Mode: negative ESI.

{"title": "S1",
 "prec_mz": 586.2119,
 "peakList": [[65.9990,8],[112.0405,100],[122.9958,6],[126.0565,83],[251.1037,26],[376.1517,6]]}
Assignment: Unknown. RT = 33 s Collision energy 30.

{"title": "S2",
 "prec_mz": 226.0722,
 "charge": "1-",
 "peakList": [[52.0192,4,"C3H2N- (loss of C7H10O5)"],[65.9987,57,"C3NO- (loss of C7H12O4)"],[79.0062,9],[80.0142,36,"C4H2NO- (loss of C6H10O4)"],[96.0088,7,"C4H2NO2- (loss of C6H10O3)"],[107.0009,100],[108.0085,39],[122.9961,51],[151.9986,21],[180.0292,6,"C8H6NO4- (loss of C2H6O)"]]}
Assignment: Likely formula C10H13NO5 ([M-H]-, ion C10H12NO5-). Likely class: Pyrroles. RT = 35 s Collision energy 30.
Chance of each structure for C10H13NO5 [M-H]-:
diethyl 3-hydroxy-1H-pyrrole-2,5-dicarboxylate, CCOC(=O)c1cc(O)c(C(=O)OCC)[nH]1 0.09
diethyl 3-hydroxy-1H-pyrrole-2,4-dicarboxylate, CCOC(=O)c1c[nH]c(C(=O)OCC)c1O 0.06
other 0.85

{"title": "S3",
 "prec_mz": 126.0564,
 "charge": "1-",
 "peakList": [[41.0036,8,"C2HO- (loss of C4H7NO)"],[41.9987,12,"CNO- (loss of C5H8O)"],[43.0197,72,"C2H3O- (loss of C4H5NO)"],[45.0342,11,"C2H5O- (loss of C4H3NO)"],[52.0197,96,"C3H2N- (loss of C3H6O2)"],[53.0275,9],[54.0350,9,"C3H4N- (loss of C3H4O2)"],[65.9990,100,"C3NO- (loss of C3H8O)"],[79.9582,41],[80.9554,9],[80.9646,6],[96.9603,73],[97.9601,31],[126.0543,10,"C6H8NO2- precursor"]]}
Assignment: Ion formula C6H8NO2-; adduct and structure open. RT = 33 s Collision energy 30.

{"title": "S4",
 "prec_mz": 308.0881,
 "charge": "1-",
 "peakList": [[41.9990,15,"CNO-"],[45.0350,7,"C2H5O-"],[66.0350,17,"C4H4N-"],[68.9985,17,"C3HO2-"],[109.0165,100],[110.0245,18,"C5H4NO2- (loss of C8H10N2O4)"],[113.0246,17,"C5H5O3- (loss of C8H9N3O3)"],[119.0253,99],[136.0046,12],[138.0555,20,"C7H8NO2- (loss of C6H6N2O4)"],[152.0344,10,"C7H6NO3- (loss of C6H8N2O3)"],[153.0427,27],[163.0506,8,"C8H7N2O2- (loss of C5H7NO4)"],[191.0459,19,"C9H7N2O3- (loss of C4H7NO3)"]]}
Assignment: Likely formula C13H15N3O6 ([M-H]-, ion C13H14N3O6-). RT = 31 s Collision energy 30.

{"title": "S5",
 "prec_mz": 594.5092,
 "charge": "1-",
 "peakList": [[59.0141,4,"C2H3O2-"],[280.2638,5,"C18H34NO-"],[534.4897,100,"C34H64NO3- (loss of C2H4O2)"]]}
Assignment: Ion formula C36H68NO5-; adduct and structure open. RT = 35 s Collision energy 30.

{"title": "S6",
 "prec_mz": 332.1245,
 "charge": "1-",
 "peakList": [[65.9983,54,"C3NO-"],[94.0298,8,"C5H4NO-"],[112.0395,100,"C5H6NO2-"],[234.0771,5,"C12H12NO4- (loss of C4H6N2O)"]]}
Assignment: Ion formula probably C16H18N3O5-. RT = 36 s Collision energy 30.

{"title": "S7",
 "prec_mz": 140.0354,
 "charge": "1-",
 "peakList": [[65.9992,100,"C3NO- (loss of C3H6O2)"],[68.0141,7,"C3H2NO- (loss of C3H4O2)"]]}
Assignment: Ion formula C6H6NO3-; adduct and structure open. RT = 27 s Collision energy 30.

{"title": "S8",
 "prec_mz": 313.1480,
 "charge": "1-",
 "peakList": [[91.0226,1,"C3H7OS-"],[183.0113,11,"C8H7O3S- (loss of C8H18O)"],[184.0189,5],[313.1483,100,"C16H25O4S- precursor"]]}
Assignment: Likely formula C16H26O4S ([M-H]-, ion C16H25O4S-). Likely class: Benzene and substituted derivatives. RT = 33 s Collision energy 30.

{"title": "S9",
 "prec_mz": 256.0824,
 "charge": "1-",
 "peakList": [[41.9990,16,"CNO-"],[65.9992,100,"C3NO- (loss of C8H14O5)"],[80.0144,10,"C4H2NO- (loss of C7H12O5)"],[90.0350,14,"C6H4N- (loss of C5H10O6)"],[106.0295,16,"C6H4NO- (loss of C5H10O5)"],[112.0395,13,"C5H6NO2- (loss of C6H8O4)"],[118.0288,13,"C7H4NO- (loss of C4H10O5)"],[134.0249,57,"C7H4NO2- (loss of C4H10O4)"],[136.0401,15,"C7H6NO2- (loss of C4H8O4)"],[137.0201,8],[149.0114,26],[150.9915,47],[162.0224,27],[179.0222,9]]}
Assignment: Ion formula probably C11H14NO6-. RT = 36 s Collision energy 30.

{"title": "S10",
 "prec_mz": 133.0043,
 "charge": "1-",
 "peakList": [[50.0042,100,"C3N- (loss of C3HNO2)"],[77.0147,18,"C4HN2- (loss of C2O2)"]]}
Assignment: Likely formula C6H2N2O2 ([M-H]-, ion C6HN2O2-). RT = 29 s Collision energy 30.

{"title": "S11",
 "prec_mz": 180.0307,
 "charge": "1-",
 "peakList": [[65.9987,100,"C3NO- (loss of C5H6O3)"],[79.0062,6],[79.9574,30],[80.0148,20,"C4H2NO- (loss of C4H4O3)"],[107.0005,47],[108.0101,15],[122.9954,8],[152.0029,8],[180.0298,7,"C8H6NO4- precursor"]]}
Assignment: Ion formula C8H6NO4-; adduct and structure open. RT = 34 s Collision energy 30.

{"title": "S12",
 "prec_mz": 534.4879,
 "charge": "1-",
 "peakList": [[235.2073,12,"C16H27O-"],[237.2220,10,"C16H29O-"],[254.2479,13,"C16H32NO-"],[255.2324,9,"C16H31O2-"],[261.2207,12,"C18H29O-"],[280.2644,52,"C18H34NO-"],[296.2584,10,"C18H34NO2-"],[486.4666,6,"C33H60NO- (loss of CH4O2)"],[502.4622,11,"C33H60NO2- (loss of CH4O)"],[504.4788,22,"C33H62NO2- (loss of CH2O)"],[534.4903,100,"C34H64NO3- precursor"]]}
Assignment: Ion formula C34H64NO3-; adduct and structure open. Likely class: Sphingolipids. RT = 35 s Collision energy 30.

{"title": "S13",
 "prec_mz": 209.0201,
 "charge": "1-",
 "peakList": [[50.0040,31,"C3N- (loss of C5H5NO5)"],[52.0196,32,"C3H2N- (loss of C5H3NO5)"],[69.9758,11],[77.0139,19,"C4HN2- (loss of C4H4O5)"],[122.9962,100]]}
Assignment: Level 4: C8H6N2O5 | [M-H]-. RT = 30 s Collision energy 30.

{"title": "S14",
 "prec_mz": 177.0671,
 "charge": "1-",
 "peakList": [[52.0197,100,"C3H2N- (loss of C6H7NO2)"]]}
Assignment: Ion formula C9H9N2O2-; adduct and structure open. Another ion of the same compound would help confirm this. RT = 27 s Collision energy 30.

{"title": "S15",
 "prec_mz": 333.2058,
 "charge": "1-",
 "peakList": [[43.0192,45,"C2H3O-"],[59.0139,55,"C2H3O2-"],[109.0647,43,"C7H9O-"],[111.0838,39],[134.0722,45],[135.0835,63],[137.0615,38,"C8H9O2- (loss of C12H20O2)"],[139.1131,67,"C9H15O- (loss of C11H14O3)"],[147.0798,52,"C10H11O- (loss of C10H18O3)"],[149.0980,49,"C10H13O- (loss of C10H16O3)"],[177.1259,55],[206.1311,37],[217.1563,44],[271.2088,100,"C19H27O- (loss of CH2O3)"]]}
Assignment: Likely formula C20H30O4 ([M-H]-, ion C20H29O4-). RT = 39 s Collision energy 30.

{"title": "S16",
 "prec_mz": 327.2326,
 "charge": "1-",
 "peakList": [[59.0141,100,"C2H3O2-"],[67.0562,4,"C5H7-"],[121.1020,9,"C9H13-"],[133.1024,4,"C10H13- (loss of C12H18O2)"],[135.1180,14,"C10H15- (loss of C12H16O2)"],[147.1174,6,"C11H15- (loss of C11H16O2)"],[175.1501,7,"C13H19- (loss of C9H12O2)"],[183.0117,11],[229.1954,7,"C17H25- (loss of C5H6O2)"],[249.1840,4,"C16H25O2- (loss of C6H6)"],[281.2551,6],[283.2399,11,"C21H31- (loss of CO2)"],[303.2336,6],[327.2328,13,"C22H31O2- precursor"]]}
Assignment: Ion formula C22H31O2-; adduct and structure open. Likely class: Fatty Acyls. RT = 37 s Collision energy 30.

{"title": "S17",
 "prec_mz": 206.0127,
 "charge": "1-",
 "peakList": [[80.9651,100,"HO3S- (loss of C6H7NO2)"]]}
Assignment: Ion formula C6H8NO5S-; adduct and structure open. RT = 27 s Collision energy 30.

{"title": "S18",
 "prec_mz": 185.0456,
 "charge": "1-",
 "peakList": [[41.0095,7],[97.0262,21],[99.0066,10],[125.0245,100,"C6H5O3- (loss of C2H4O2)"],[140.0123,37]]}
Assignment: Ion formula probably C8H9O5-. RT = 42 s Collision energy 30.

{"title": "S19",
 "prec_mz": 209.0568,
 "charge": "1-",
 "peakList": [[41.9990,18,"CNO- (loss of C8H9NO3)"],[65.9988,100,"C3NO- (loss of C6H9NO3)"],[112.0407,5,"C5H6NO2- (loss of C4H3NO2)"]]}
Assignment: Ion formula probably C9H9N2O4-. RT = 35 s Collision energy 30.

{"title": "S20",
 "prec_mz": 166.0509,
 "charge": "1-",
 "peakList": [[41.0026,5,"C2HO- (loss of C6H7NO2)"],[43.0194,26,"C2H3O- (loss of C6H5NO2)"],[45.0352,15,"C2H5O- (loss of C6H3NO2)"],[50.0040,12,"C3N- (loss of C5H8O3)"],[64.0185,13,"C4H2N- (loss of C4H6O3)"],[65.0026,33,"C4HO- (loss of C4H7NO2)"],[92.0133,63],[92.9986,93],[120.0098,100]]}
Assignment: Ion formula C8H8NO3-; adduct and structure open. RT = 27 s Collision energy 30.

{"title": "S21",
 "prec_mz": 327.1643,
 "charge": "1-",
 "peakList": [[183.0123,6,"C8H7O3S- (loss of C9H20O)"],[184.0205,3],[327.1654,100,"C17H27O4S- precursor"]]}
Assignment: Likely formula C17H28O4S ([M-H]-, ion C17H27O4S-). Likely class: Benzene and substituted derivatives. RT = 33 s Collision energy 30.

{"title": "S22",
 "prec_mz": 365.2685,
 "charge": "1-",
 "peakList": [[347.2602,100,"C22H35O3- (loss of H2O)"],[365.2709,19,"C22H37O4- precursor"]]}
Assignment: Likely formula C22H38O4 ([M-H]-, ion C22H37O4-). Likely class: Fatty Acyls. RT = 38 s Collision energy 30.

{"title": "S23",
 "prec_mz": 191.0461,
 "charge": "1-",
 "peakList": [[64.0193,16,"C4H2N- (loss of C5H5NO3)"],[89.0132,5],[92.0138,7],[106.0167,4],[119.0253,100]]}
Assignment: Ion formula C9H7N2O3-; adduct and structure open. Likely class: Pyridines and derivatives. RT = 30 s Collision energy 30.

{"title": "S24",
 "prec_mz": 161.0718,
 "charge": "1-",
 "peakList": [[52.0198,21,"C3H2N- (loss of C6H7NO)"],[65.9997,32,"C3NO- (loss of C6H9N)"],[72.9795,5],[94.0287,6,"C5H4NO- (loss of C4H5N)"],[105.0219,5],[106.0252,17],[116.9303,9],[133.0421,100,"C7H5N2O- (loss of C2H4)"],[141.0415,5],[141.0506,8],[161.0717,44,"C9H9N2O- precursor"]]}
Assignment: Ion formula C9H9N2O-; adduct and structure open. RT = 36 s Collision energy 30.

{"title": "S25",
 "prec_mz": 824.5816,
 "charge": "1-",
 "peakList": [[301.2168,5,"C20H29O2-"],[750.5469,100],[824.5857,7,"C46H83NO9P- precursor"]]}
Assignment: Ion formula C46H83NO9P-; adduct and structure open. Likely class: Glycerophospholipids. RT = 41 s Collision energy 30.

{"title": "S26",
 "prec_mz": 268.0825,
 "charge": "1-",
 "peakList": [[65.9993,100,"C3NO-"],[71.0142,6,"C3H3O2- (loss of C9H11NO4)"],[97.0298,7,"C5H5O2- (loss of C7H9NO4)"],[112.0406,56,"C5H6NO2- (loss of C7H8O4)"]]}
Assignment: Ion formula probably C12H14NO6-. Another ion of the same compound would help confirm this. RT = 39 s Collision energy 30.

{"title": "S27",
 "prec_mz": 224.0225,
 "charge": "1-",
 "peakList": [[41.9992,26,"CNO- (loss of C5H10O5S)"],[65.9981,12,"C3NO- (loss of C3H10O5S)"],[79.9577,100],[80.9652,37,"HO3S- (loss of C6H9NO3)"],[90.0359,7,"C6H4N- (loss of H6O6S)"],[94.9820,6,"CH3O3S- (loss of C5H7NO3)"],[106.9793,26,"C2H3O3S- (loss of C4H7NO3)"],[118.0290,5],[124.0079,39,"C2H6NO3S- (loss of C4H4O3)"],[149.9857,27,"C3H4NO4S- (loss of C3H6O2)"],[151.9995,6],[224.0249,20,"C6H10NO6S- precursor"]]}
Assignment: Ion formula C6H10NO6S-; adduct and structure open. Likely class: Carboxylic acids and derivatives. RT = 36 s Collision energy 30.

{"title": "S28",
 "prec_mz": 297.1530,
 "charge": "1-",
 "peakList": [[183.0113,16,"C8H7O3S- (loss of C8H18)"],[184.0201,7],[197.0262,1,"C9H9O3S- (loss of C7H16)"],[297.1527,100,"C16H25O3S- precursor"]]}
Assignment: Likely formula C16H26O3S ([M-H]-, ion C16H25O3S-). Likely class: Benzene and substituted derivatives. RT = 28 s Collision energy 30.
Chance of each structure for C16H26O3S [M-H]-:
4-decan-3-ylbenzenesulfonic acid, CCCCCCCC(CC)c1ccc(S(=O)(=O)O)cc1 0.19
4-decan-2-ylbenzenesulfonic acid, CCCCCCCCC(C)c1ccc(S(=O)(=O)O)cc1 0.07
4-decylbenzenesulfonic acid, CCCCCCCCCCc1ccc(S(=O)(=O)O)cc1 0.05
4-decan-5-ylbenzenesulfonic acid, CCCCCC(CCCC)c1ccc(S(=O)(=O)O)cc1 0.04
C10-LAS, CCCCCCC(CCC)c1ccc(S(=O)(=O)O)cc1 0.04
other 0.61

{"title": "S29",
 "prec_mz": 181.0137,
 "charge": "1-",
 "peakList": [[51.0240,12,"C4H3- (loss of C4H2O5)"],[57.9763,28],[65.0388,38,"C5H5- (loss of C3O5)"],[80.0147,11],[81.0319,15],[96.9602,42],[108.0236,13],[109.0308,100,"C6H5O2- (loss of C2O3)"],[135.0095,15]]}
Assignment: Ion formula C8H5O5-; adduct and structure open. RT = 29 s Collision energy 30.

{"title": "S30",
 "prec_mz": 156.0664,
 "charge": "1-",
 "peakList": [[43.0197,8,"C2H3O- (loss of C5H7NO2)"],[50.0047,7,"C3N- (loss of C4H10O3)"],[52.0200,100,"C3H2N- (loss of C4H8O3)"]]}
Assignment: Ion formula C7H10NO3-; adduct and structure open. RT = 32 s Collision energy 30.

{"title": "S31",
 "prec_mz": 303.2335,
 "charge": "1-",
 "peakList": [[59.0140,68,"C2H3O2-"],[71.0135,4,"C3H3O2-"],[83.0509,6,"C5H7O-"],[159.0454,7],[163.0779,4],[174.0551,4],[177.1640,4,"C13H21- (loss of C7H10O2)"],[188.0703,4],[205.1982,7],[219.0647,3],[231.2135,10,"C17H27- (loss of C3H4O2)"],[259.2416,13,"C19H31- (loss of CO2)"],[285.2192,5,"C20H29O- (loss of H2O)"],[303.2322,100,"C20H31O2- precursor"]]}
Assignment: Ion formula C20H31O2-; adduct and structure open. Likely class: Fatty Acyls. Possibly formed in the source. RT = 37 s Collision energy 30.

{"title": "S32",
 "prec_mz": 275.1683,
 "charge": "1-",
 "peakList": [[79.9578,100],[80.9652,12,"HO3S- (loss of C14H26)"],[119.9885,5],[275.1691,47,"C14H27O3S- precursor"]]}
Assignment: Likely formula C14H28O3S ([M-H]-, ion C14H27O3S-). Likely class: Organic sulfonic acids and derivatives. RT = 31 s Collision energy 30.
Chance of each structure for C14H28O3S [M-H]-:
tetradec-1-ene-1-sulfonic acid, CCCCCCCCCCCCC=CS(=O)(=O)O 0.44
other 0.56

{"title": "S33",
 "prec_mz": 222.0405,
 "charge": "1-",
 "peakList": [[65.9989,100,"C3NO- (loss of C7H8O4)"]]}
Assignment: Likely formula C10H9NO5 ([M-H]-, ion C10H8NO5-). RT = 38 s Collision energy 30.

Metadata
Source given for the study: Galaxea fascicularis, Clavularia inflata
MS platform: ABI Sciex 6600 TripleTOF
Study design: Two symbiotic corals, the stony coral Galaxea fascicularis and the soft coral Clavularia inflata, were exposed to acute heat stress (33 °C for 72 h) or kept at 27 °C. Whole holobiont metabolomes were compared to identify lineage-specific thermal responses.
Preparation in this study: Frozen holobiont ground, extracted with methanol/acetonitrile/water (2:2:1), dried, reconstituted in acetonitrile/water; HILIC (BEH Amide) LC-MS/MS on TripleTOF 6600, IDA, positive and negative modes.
Run details: method: HILIC, negative mode; treatment: control (27 °C); time: 72 h; material: whole coral holobiont
Data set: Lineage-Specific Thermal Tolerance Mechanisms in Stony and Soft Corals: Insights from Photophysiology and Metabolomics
